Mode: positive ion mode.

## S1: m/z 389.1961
389.1949=79 C22H29O6+ (precursor);357.2075=31;357.1689=76;339.1588=38;329.1748=60 C20H25O4+ (C2H4O2 lost);311.1639=47;297.1489=100 C19H21O3+ (C3H8O3 lost);283.1696=32 C19H23O2+;283.1331=29 C18H19O3+;279.1383=34 C19H19O2+;269.1539=61 C18H21O2+;265.1222=32;255.1376=44;251.1438=48 C18H19O+;241.1226=29 C16H17O2+;237.1285=49 C17H17O+;223.1476=32;213.1269=31;209.1335=33 C16H17+;187.1122=30 C13H15O+;157.1007=35;133.1014=32 C10H13+;119.0854=40 C9H11+;109.1015=30 C8H13+;107.0860=32 C8H11+;95.0862=34 C7H11+;93.0704=31 C7H9+;81.0705=33 C6H9+
ID: Composition C22H29O6+; not identified further. Retention 597 s.

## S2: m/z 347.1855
347.1855=73 C20H27O5+ (precursor);329.2117=37;315.1956=36;315.1593=100 C19H23O4+ (CH4O lost);287.1647=79 C18H23O3+ (C2H4O2 lost);283.1331=33 C18H19O3+ (C2H8O2 lost);273.1488=42 C17H21O3+ (C3H6O2 lost);269.1539=66 C18H21O2+ (C2H6O3 lost);255.1380=76 C17H19O2+ (C3H8O3 lost);255.1000=44;241.1587=33 C17H21O+;241.1224=40 C16H17O2+;237.1281=34 C17H17O+;227.1431=60 C16H19O+;227.1073=46 C15H15O2+;213.1276=54 C15H17O+;209.1324=41 C16H17+;199.1121=40 C14H15O+;185.1326=45 C14H17+;173.0960=34 C12H13O+;171.1169=36 C13H15+;159.1167=37 C12H15+;157.1013=37 C12H13+;145.1013=44 C11H13+;119.0860=40 C9H11+;107.0859=36 C8H11+;93.0704=34 C7H9+;83.0497=33 C5H7O+
ID: Composition C20H27O5+; not identified further. Retention 594 s.

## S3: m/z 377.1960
377.1958=25 C21H29O6+ (precursor);345.1699=36 C20H25O5+ (CH4O lost);327.1589=19;317.1746=23 C19H25O4+ (C2H4O2 lost);313.1433=18 C19H21O4+ (C2H8O2 lost);299.1646=30 C19H23O3+ (C2H6O3 lost);285.1489=41 C18H21O3+ (C3H8O3 lost);271.1685=24;267.1383=24 C18H19O2+;257.1535=30 C17H21O2+;243.1381=20 C16H19O2+;239.1433=27 C17H19O+;225.1277=27 C16H17O+;197.1330=21 C15H17+;137.1323=18 C10H17+;133.1014=19 C10H13+;123.1170=40 C9H15+;121.1016=25 C9H13+;119.0858=22 C9H11+;111.1173=27 C8H15+;109.1016=85 C8H13+;107.0860=21 C8H11+;107.0706=29 C4H11O3+;97.1017=72 C7H13+;95.0861=100 C7H11+;89.0603=37;83.0862=71 C6H11+;81.0705=100 C6H9+
ID: Composition C21H29O6+; not identified further. Retention 596 s.

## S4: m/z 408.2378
391.2119=45 C22H31O6+ (NH3 lost);373.2008=37 C22H29O5+ (H2O + NH3 lost);359.1857=100 C21H27O5+ (CH7NO lost);345.2065=23 C21H29O4+ (CH5NO2 lost);341.1749=54 C21H25O4+ (CH9NO2 lost);331.1908=52 C20H27O4+ (C2H7NO2 lost);331.1532=31;327.1594=40 C20H23O4+ (C2H11NO2 lost);317.1751=27 C19H25O4+ (C3H9NO2 lost);313.1798=66 C20H25O3+ (C2H9NO3 lost);299.1647=69 C19H23O3+;299.1283=30;285.1851=27 C19H25O2+;285.1488=26;281.1540=44 C19H21O2+;271.1696=40 C18H23O2+;271.1335=25;267.1382=23;257.1534=29;257.1173=25;253.1590=28;239.1434=32;225.1636=22 C17H21+;211.1483=23 C16H19+;173.0963=25 C12H13O+;171.1169=27 C13H15+;159.1167=23 C12H15+;133.1015=23 C10H13+
ID: Ion C22H34NO6+, likely [M+NH4]+ of C22H30O6; structure open. Retention 598 s.

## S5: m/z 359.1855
359.1854=100 C21H27O5+ (precursor);341.1742=30;327.1595=89 C20H23O4+ (CH4O lost);309.1487=39 C20H21O3+ (CH6O2 lost);299.1644=72 C19H23O3+ (C2H4O2 lost);299.1288=32 C18H19O4+ (C3H8O lost);285.1488=58 C18H21O3+ (C3H6O2 lost);281.1538=54 C19H21O2+ (C2H6O3 lost);267.1383=65 C18H19O2+ (C3H8O3 lost);253.1605=31;253.1225=37 C17H17O2+;239.1429=64 C17H19O+;239.1066=32 C16H15O2+;225.1279=53 C16H17O+;221.1337=34 C17H17+;211.1484=36 C16H19+;211.1122=39 C15H15O+;197.1323=30 C15H17+;183.1175=35 C14H15+;171.1163=27;157.1011=33 C12H13+;147.1170=29 C11H15+;133.1013=30 C10H13+;119.0858=27 C9H11+;107.0860=28 C8H11+;105.0704=30 C8H9+;95.0862=31 C7H11+;81.0705=28 C6H9+
ID: Composition C21H27O5+; not identified further. Retention 594 s.

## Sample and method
Source given for the study: environmental samples
Acquired on: Q Exactive
Preparation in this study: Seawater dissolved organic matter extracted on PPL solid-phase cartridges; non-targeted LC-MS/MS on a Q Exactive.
Extract: PPL solid-phase extraction
Setting: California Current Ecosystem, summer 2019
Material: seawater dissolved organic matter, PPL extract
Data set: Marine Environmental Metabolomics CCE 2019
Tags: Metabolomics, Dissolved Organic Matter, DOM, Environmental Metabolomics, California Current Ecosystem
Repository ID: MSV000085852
